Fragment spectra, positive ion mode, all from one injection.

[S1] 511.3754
  mz[121.1015]=25 = C9H13+
  mz[123.1257]=11
  mz[135.1139]=11
  mz[137.1305]=12
  mz[149.0591]=11 = C9H9O2+
  mz[161.1305]=13 = C12H17+
  mz[167.1037]=15
  mz[175.1511]=12
  mz[177.1579]=16
  mz[189.1624]=57 = C14H21+
  mz[191.1789]=28 = C14H23+
  mz[201.1530]=17
  mz[203.1771]=97 = C15H23+
  mz[205.1918]=12
  mz[213.1392]=12
  mz[214.9585]=11
  mz[215.1749]=15
  mz[219.1275]=11
  mz[221.1945]=11
  mz[229.1938]=31 = C17H25+
  mz[231.1951]=11 = C13H27O3+
  mz[237.1819]=11
  mz[245.1505]=19
  mz[247.1673]=25 = C16H23O2+
  mz[249.1837]=30 = C16H25O2+
  mz[259.1687]=12 = C17H23O2+
  mz[261.1893]=12
  mz[263.2050]=39
  mz[275.1900]=12
  mz[276.1149]=12
  mz[393.3447]=15
  mz[451.3544]=100 = C31H47O2+ (loss of C2H4O2)
  mz[452.3733]=17
  mz[453.3634]=29
  mz[508.3381]=12
  mz[509.3789]=24
-> Ion formula C33H51O4+; adduct and structure open. Likely class: Prenol lipids. Observed at 481 s.

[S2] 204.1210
  mz[95.0853]=10 = C7H11+
  mz[123.0772]=33
  mz[125.0199]=10
  mz[141.0907]=20 = C8H13O2+ (loss of CH5NO2)
  mz[149.1059]=9
  mz[151.0559]=9
  mz[151.8498]=6
  mz[159.0927]=17
  mz[169.0871]=10 = C9H13O3+ (loss of H2O + NH3)
  mz[184.0934]=4
  mz[186.0432]=8
  mz[187.0986]=100 = C9H15O4+ (loss of NH3)
  mz[188.1043]=9
  mz[199.0613]=10
-> C9H18NO4+; most likely C9H14O4 as [M+NH4]+. No structure assigned. Observed at 143 s.
Structure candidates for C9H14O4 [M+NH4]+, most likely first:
- 5-(2-Methylpropyl)tetrahydro-2-oxo-3-furancarboxylic acid, CC(C)CC1CC(C(=O)O)C(=O)O1 (0.12)
- 5-Butyltetrahydro-2-oxo-3-furancarboxylic acid, CCCCC1CC(C(=O)O)C(=O)O1 (0.05)
- 3-(Carboxymethyl)-2,2-dimethylcyclobutanecarboxylic acid, CC1(C)C(CC(=O)O)CC1C(=O)O (0.03)
- 4-butyl-5-oxooxolane-2-carboxylic acid, CCCCC1CC(C(=O)O)OC1=O (0.03)
- not listed (0.77)

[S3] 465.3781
  mz[85.0270]=3 = C4H5O2+
  mz[89.0620]=13
  mz[113.1328]=17 = C8H17+
  mz[118.1011]=3
  mz[127.1495]=4 = C9H19+
  mz[133.0852]=54
  mz[134.0906]=6
  mz[141.0887]=3
  mz[177.0751]=4 = C7H13O5+
  mz[177.1133]=27
  mz[178.1215]=4
  mz[183.2125]=5 = C13H27+
  mz[195.1211]=3 = C8H19O5+
  mz[210.1368]=3
  mz[221.1358]=10
  mz[227.2326]=5
  mz[239.1177]=4
  mz[239.1458]=6
  mz[252.2311]=3
  mz[265.1428]=4
  mz[265.1629]=3 = C12H25O6+
  mz[271.2604]=16 = C17H35O2+
  mz[272.2567]=3
  mz[283.1764]=66 = C12H27O7+
  mz[284.1429]=5
  mz[284.1795]=9
  mz[289.1658]=3
  mz[315.2894]=14 = C19H39O3+
  mz[333.0530]=3
  mz[333.1788]=4
  mz[377.3239]=6 = C21H45O5+ (loss of C4H8O2)
  mz[421.3509]=7 = C23H49O6+ (loss of C2H4O)
  mz[447.3035]=4
  mz[451.3684]=8
  mz[463.3102]=3
  mz[465.3746]=100 = C25H53O7+ (precursor)
-> C25H53O7+; most likely C25H52O7 as [M+H]+. No structure assigned. Observed at 396 s.
Structure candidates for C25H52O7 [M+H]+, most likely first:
- CCCCCCCCCCCCCOCCOCCOCCOCCOCCOCCO (0.34)
- CC(C)CCCCCCCCCCOCCOCCOCCOCCOCCOCCO (0.13)
- not listed (0.53)

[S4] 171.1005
  mz[83.0850]=10 = C6H11+ (loss of C3H4O3)
  mz[93.0714]=5 = C7H9+ (loss of C2H6O3)
  mz[97.0742]=3
  mz[97.1020]=60 = C7H13+ (loss of C2H2O3)
  mz[98.1029]=4
  mz[107.0844]=9 = C8H11+ (loss of CH2O2 + H2O)
  mz[108.0845]=2
  mz[111.0819]=3
  mz[125.0959]=100 = C8H13O+ (loss of CH2O2)
  mz[126.1008]=7
  mz[135.0820]=4 = C9H11O+ (loss of 2 H2O)
  mz[143.0649]=2
  mz[143.1045]=9
  mz[153.0889]=4
  mz[171.0995]=10 = C9H15O3+ (precursor)
-> Ion formula C9H15O3+; adduct and structure open. Observed at 184 s.

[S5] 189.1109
  mz[97.0645]=1 = C6H9O+ (loss of C3H8O3)
  mz[97.1013]=6 = C7H13+ (loss of C2H4O4)
  mz[98.1067]=1
  mz[107.0855]=1 = C8H11+ (loss of CH6O4)
  mz[125.0497]=1
  mz[125.0665]=1
  mz[125.0962]=12 = C8H13O+ (loss of CH2O2 + H2O)
  mz[126.0980]=1
  mz[135.0800]=2 = C9H11O+ (loss of 3 H2O)
  mz[143.1060]=3 = C8H15O2+ (loss of CH2O2)
  mz[153.0663]=1
  mz[153.0847]=1
  mz[170.9547]=1
  mz[171.0330]=1
  mz[171.1011]=10 = C9H15O3+ (loss of H2O)
  mz[172.1081]=2
  mz[173.1090]=1
  mz[189.1098]=100 = C9H17O4+ (precursor)
-> Level 2: Azelaic acid | C9H16O4 | [M+H]+ | O=C(O)CCCCCCCC(=O)O. Belongs to Lipids and lipid-like molecules / Fatty Acyls. Observed at 185 s.

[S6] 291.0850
  mz[105.0357]=10
  mz[123.0407]=54
  mz[123.0942]=4
  mz[127.1132]=8
  mz[138.9980]=14
  mz[139.0399]=84 = C7H7O3+
  mz[140.0431]=14
  mz[141.0584]=12
  mz[147.0220]=11
  mz[151.0213]=9
  mz[161.0232]=8 = C9H5O3+
  mz[161.0648]=15
  mz[162.0509]=6
  mz[162.0733]=11
  mz[163.0375]=13 = C9H7O3+
  mz[165.0533]=64 = C9H9O3+
  mz[165.1059]=2
  mz[170.0309]=8
  mz[179.0683]=7 = C10H11O3+
  mz[180.0466]=7
  mz[189.0527]=7 = C11H9O3+
  mz[197.0711]=10
  mz[205.0393]=7
  mz[205.0899]=10
  mz[207.0201]=2
  mz[207.0674]=22 = C11H11O4+ (loss of C4H4O2)
  mz[208.0349]=10
  mz[208.0698]=11
  mz[219.1292]=8
  mz[227.0709]=8 = C14H11O3+ (loss of CH2O2 + H2O)
  mz[237.0248]=3
  mz[249.0736]=7 = C13H13O5+ (loss of C2H2O)
  mz[257.0038]=7
  mz[275.0385]=10
  mz[286.0788]=8
  mz[291.0891]=100 = C15H15O6+ (precursor)
-> Ion formula C15H15O6+; adduct and structure open. Likely class: Flavonoids. May be an in-source fragment. Observed at 119 s.

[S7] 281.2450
  mz[83.0831]=12
  mz[95.0874]=12
  mz[97.0668]=9
  mz[97.1015]=35 = C7H13+
  mz[105.0729]=6
  mz[107.0882]=9
  mz[109.1007]=16 = C8H13+
  mz[111.1187]=30
  mz[123.1163]=10 = C9H15+
  mz[125.0984]=9
  mz[125.1323]=25 = C9H17+
  mz[133.1015]=8 = C10H13+
  mz[137.1110]=7
  mz[139.1508]=8
  mz[153.1268]=10 = C10H17O+
  mz[163.1440]=14
  mz[165.1291]=11 = C11H17O+
  mz[165.1705]=8
  mz[169.1288]=9
  mz[175.1352]=9
  mz[175.1511]=11
  mz[179.1447]=9 = C12H19O+
  mz[179.1667]=7
  mz[180.1526]=8
  mz[181.1512]=6
  mz[183.1371]=8 = C11H19O2+ (loss of C7H14)
  mz[189.1654]=7
  mz[193.1573]=14 = C13H21O+ (loss of C5H12O)
  mz[199.1687]=6 = C12H23O2+ (loss of C6H10)
  mz[207.1742]=7 = C14H23O+ (loss of C4H10O)
  mz[225.1712]=7
  mz[245.2247]=39 = C18H29+ (loss of 2 H2O)
  mz[246.2246]=11
  mz[263.2345]=100 = C18H31O+ (loss of H2O)
  mz[264.2405]=18
  mz[281.2438]=43
-> Ion formula C18H33O2+; adduct and structure open. Likely class: Fatty Acyls. Observed at 362 s.

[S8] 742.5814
  mz[101.0998]=2
  mz[139.0371]=2
  mz[203.1378]=2
  mz[233.2241]=9 = C17H29+
  mz[234.2192]=3
  mz[245.2227]=5
  mz[246.2321]=2
  mz[247.2299]=2
  mz[250.2539]=10 = C17H32N+
  mz[251.2550]=5
  mz[252.2551]=4
  mz[262.2506]=100 = C18H32N+
  mz[263.2533]=20
  mz[280.2654]=13 = C18H34NO+
  mz[282.2697]=4
  mz[300.2866]=6 = C18H38NO2+
  mz[301.3081]=2
  mz[442.3032]=2
  mz[532.5090]=6 = C35H66NO2+
  mz[544.3771]=3
  mz[544.4415]=4
  mz[544.5042]=16 = C36H66NO2+
  mz[545.5091]=7
  mz[546.5286]=5 = C36H68NO2+
  mz[562.5166]=31 = C36H68NO3+
  mz[563.5250]=16
  mz[564.5331]=4 = C36H70NO3+
  mz[580.5154]=6 = C39H66NO2+
  mz[581.5336]=4
  mz[724.4105]=4
  mz[724.5653]=61 = C42H78NO8+ (loss of H2O)
  mz[725.4084]=3
  mz[725.5756]=21
  mz[726.5639]=8
  mz[739.5679]=7
  mz[740.5738]=9
-> C42H80NO9+; most likely C42H79NO9 as [M+H]+. No structure assigned. Likely class: Sphingolipids. Observed at 538 s.

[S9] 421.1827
  mz[105.0337]=24 = C7H5O+
  mz[149.0590]=100 = C9H9O2+
  mz[150.0617]=6
  mz[180.9869]=3
  mz[211.0951]=92 = C11H15O4+
  mz[212.0949]=12
  mz[233.0755]=3
-> Ion formula C22H29O8+; adduct and structure open. Likely class: Benzene and substituted derivatives. Observed at 196 s.

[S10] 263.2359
  mz[81.0717]=4 = C6H9+
  mz[91.0535]=5 = C7H7+
  mz[95.0893]=10
  mz[95.9068]=2
  mz[97.0695]=5
  mz[105.0656]=5
  mz[107.0892]=12
  mz[109.0955]=4
  mz[119.0732]=4
  mz[121.1004]=16 = C9H13+
  mz[123.0451]=4
  mz[123.0811]=6 = C8H11O+
  mz[123.1147]=5
  mz[135.1257]=3
  mz[137.0800]=4
  mz[137.1049]=6
  mz[151.1432]=3
  mz[155.1439]=4 = C10H19O+
  mz[163.1331]=4
  mz[175.1484]=10 = C13H19+ (loss of C5H12O)
  mz[176.1450]=4
  mz[179.1352]=8
  mz[179.1810]=5 = C13H23+ (loss of C5H8O)
  mz[189.1402]=3
  mz[189.1616]=3 = C14H21+ (loss of C4H10O)
  mz[201.0989]=4
  mz[203.1620]=6
  mz[207.1577]=5
  mz[219.2050]=7
  mz[241.1117]=3
  mz[245.1428]=3
  mz[245.2265]=53 = C18H29+ (loss of H2O)
  mz[246.2275]=4
  mz[257.1058]=3
  mz[259.1302]=5
  mz[263.2383]=100 = C18H31O+ (precursor)
-> Ion formula C18H31O+; adduct and structure open. Observed at 370 s.

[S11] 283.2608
  mz[83.0844]=7 = C6H11+
  mz[95.0864]=11 = C7H11+
  mz[97.0999]=20 = C7H13+
  mz[107.0830]=11
  mz[109.1025]=10 = C8H13+
  mz[111.0812]=12 = C7H11O+
  mz[115.0758]=6 = C6H11O2+
  mz[121.1027]=19 = C9H13+
  mz[123.1198]=6
  mz[129.0867]=18
  mz[135.1004]=8
  mz[139.1135]=14 = C9H15O+
  mz[143.1004]=6
  mz[149.1319]=19 = C11H17+
  mz[157.1260]=7
  mz[163.1275]=11
  mz[163.1481]=8
  mz[165.1575]=7
  mz[167.1456]=18
  mz[171.1371]=26 = C10H19O2+
  mz[177.1641]=13
  mz[181.1609]=13
  mz[181.1944]=6 = C13H25+
  mz[182.1634]=6
  mz[185.1490]=13
  mz[191.1571]=9
  mz[191.1776]=10
  mz[195.1737]=8 = C13H23O+ (loss of C5H12O)
  mz[213.1818]=11
  mz[227.2020]=8 = C14H27O2+ (loss of C4H8)
  mz[247.2403]=57 = C18H31+ (loss of 2 H2O)
  mz[248.2401]=13
  mz[265.1765]=7
  mz[265.2527]=100 = C18H33O+ (loss of H2O)
  mz[266.2474]=20
  mz[283.2618]=38 = C18H35O2+ (precursor)
-> Ion formula C18H35O2+; adduct and structure open. Likely class: Fatty Acyls. Observed at 464 s.

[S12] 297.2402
  mz[95.0831]=3
  mz[109.1022]=3
  mz[123.1170]=4
  mz[141.1261]=4 = C9H17O+
  mz[169.1204]=9 = C10H17O2+
  mz[169.1596]=9 = C11H21O+
  mz[183.1365]=100 = C11H19O2+
  mz[184.1411]=13
  mz[251.2355]=38 = C17H31O+ (loss of CH2O2)
  mz[252.2394]=6
  mz[261.2196]=4 = C18H29O+ (loss of 2 H2O)
  mz[279.2302]=47 = C18H31O2+ (loss of H2O)
  mz[280.2358]=8
  mz[297.2401]=15 = C18H33O3+ (precursor)
-> C18H33O3+; most likely C18H32O3 as [M+H]+. No structure assigned. Observed at 381 s.

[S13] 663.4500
  mz[201.1727]=5
  mz[208.1688]=5
  mz[209.1117]=5
  mz[227.1894]=5
  mz[251.0437]=6
  mz[252.0560]=7
  mz[327.0823]=29
  mz[337.0834]=4
  mz[369.2530]=6
  mz[383.1423]=44 = C22H24O4P+
  mz[384.1060]=5
  mz[384.1328]=10
  mz[403.2489]=4
  mz[404.2278]=5
  mz[439.2016]=46 = C26H32O4P+
  mz[440.2055]=22
  mz[452.3738]=4
  mz[495.1593]=7
  mz[495.2648]=95 = C30H40O4P+
  mz[496.1735]=9
  mz[496.2405]=20
  mz[496.2717]=17
  mz[497.2467]=9
  mz[517.3124]=5
  mz[551.2319]=8
  mz[551.3287]=41 = C34H48O4P+
  mz[552.2776]=10
  mz[552.3370]=21
  mz[553.3127]=9
  mz[587.3964]=7
  mz[607.3094]=6
  mz[607.3956]=27 = C38H56O4P+ (loss of C4H8)
  mz[608.3941]=22
  mz[661.4360]=9
  mz[661.5215]=4
  mz[663.4575]=100 = C42H64O4P+ (precursor)
-> Tentative: Tris(2,4-di-tert-butylphenyl)phosphate (C42H63O4P, [M+H]+), CC(C)(C)c1ccc(OP(=O)(Oc2ccc(C(C)(C)C)cc2C(C)(C)C)Oc2ccc(C(C)(C)C)cc2C(C)(C)C)c(C(C)(C)C)c1, or a close isomer. Belongs to Organic phosphoric acids and derivatives. Observed at 521 s.

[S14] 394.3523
  mz[89.0578]=4
  mz[93.0593]=4
  mz[101.0616]=3
  mz[107.0699]=3
  mz[117.0967]=4
  mz[123.1162]=3
  mz[127.1434]=3
  mz[133.0659]=3
  mz[133.0828]=4
  mz[133.0990]=10
  mz[147.1230]=3
  mz[151.0922]=5
  mz[154.9846]=3
  mz[169.0536]=3
  mz[177.1149]=12
  mz[181.0831]=2
  mz[184.2067]=3
  mz[191.1148]=3
  mz[195.1266]=34
  mz[196.1220]=2
  mz[227.2325]=3
  mz[235.8538]=2
  mz[237.1756]=3
  mz[241.1347]=3
  mz[252.1656]=4
  mz[269.1817]=3
  mz[280.2406]=3
  mz[283.2399]=2
  mz[333.3021]=4 = C19H41O4+ (loss of C2H7NO)
  mz[375.3060]=3
  mz[377.3260]=100 = C21H45O5+ (loss of NH3)
  mz[378.2882]=11
  mz[378.3290]=26
  mz[379.2875]=3
  mz[392.3497]=3
  mz[394.3506]=10 = C21H48NO5+ (precursor)
-> C21H48NO5+; most likely C21H44O5 as [M+NH4]+. No structure assigned. Likely class: Organooxygen compounds. Observed at 413 s.
Structure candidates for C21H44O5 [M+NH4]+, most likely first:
- 2-[2-[2-(2-tridecoxyethoxy)ethoxy]ethoxy]ethanol, CCCCCCCCCCCCCOCCOCCOCCOCCO (0.24)
- 2-[2-[2-[2-(11-methyldodecoxy)ethoxy]ethoxy]ethoxy]ethanol, CC(C)CCCCCCCCCCOCCOCCOCCOCCO (0.10)
- CCCCCCCCCC(C)CCOCCOCCOCCOCCO (in silico) (0.03)
- not listed (0.63)

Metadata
Source given for the study: environmental samples
Mass spectrometer: maXis
Run details: treatment: cadaver decomposition; material: soil swab near human cadaver; setting: temperate forest facility; method: reverse phase C18, positive ESI, maXis II
Title: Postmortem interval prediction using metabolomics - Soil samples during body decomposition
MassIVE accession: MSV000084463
